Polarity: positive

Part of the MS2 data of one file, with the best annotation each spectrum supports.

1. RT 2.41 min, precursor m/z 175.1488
175.1484 / 1000 = C13H19+ (precursor); 145.1026 / 371 = C11H13+ (C2H6 lost); 133.1022 / 923 = C10H13+ (C3H6 lost); 131.0860 / 143 = C10H11+ (C3H8 lost); 119.0862 / 937 = C9H11+ (C4H8 lost); 105.0709 / 448 = C8H9+ (C5H10 lost); 96.9624 / 150; 91.0554 / 349 = C7H7+ (C6H12 lost); 72.9380 / 151; 69.0710 / 223 = C5H9+
Which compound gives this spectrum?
Ion formula C13H19+; adduct and structure open.

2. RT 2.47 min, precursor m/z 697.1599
697.1568 / 28; 356.9729 / 13; 304.0592 / 14; 303.0514 / 28; 289.0571 / 35; 288.0633 / 124 = C15H12O6+•; 287.0561 / 1000 = C15H11O6+; 203.0695 / 17; 86.0965 / 16; 85.0293 / 11
Which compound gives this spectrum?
Ion formula C30H33O19+; adduct and structure open.

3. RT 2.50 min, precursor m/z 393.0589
377.0851 / 37; 356.1063 / 44; 355.1034 / 227; 353.0871 / 38; 303.0506 / 51; 164.0435 / 146; 163.1013 / 80; 163.0411 / 1000 = C9H7O3+; 145.0296 / 118 = C9H5O2+; 135.0450 / 79 = C8H7O2+
Annotation?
Ion formula C16H18KO9+; adduct and structure open.

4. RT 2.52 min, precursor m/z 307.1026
307.1026 / 54 = C12H19O9+ (precursor); 298.2016 / 67; 289.0923 / 69 = C12H17O8+ (H2O lost); 271.0820 / 27; 163.0601 / 31; 146.0820 / 104; 128.0431 / 79; 127.1670 / 27; 127.0938 / 71; 127.0404 / 1000 = C6H7O3+
What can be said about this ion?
Ion formula C12H19O9+; adduct and structure open.

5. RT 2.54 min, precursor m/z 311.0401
311.0406 / 268 = C13H11O9+ (precursor); 279.0936 / 128; 245.1866 / 153; 224.1289 / 85; 181.0499 / 83 = C9H9O4+; 179.0349 / 178 = C9H7O4+; 177.0551 / 141 = C10H9O3+; 164.0430 / 101; 163.0396 / 1000 = C9H7O3+; 145.0292 / 146 = C9H5O2+
Identity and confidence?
C13H11O9+; most likely C13H10O9 as [M+H]+. No structure assigned.
Possible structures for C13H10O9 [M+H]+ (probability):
- O=C(C=Cc1ccc(O)c(O)c1)OC(C(=O)O)C(=O)C(=O)O (in silico), p=0.10
- something else, p=0.90
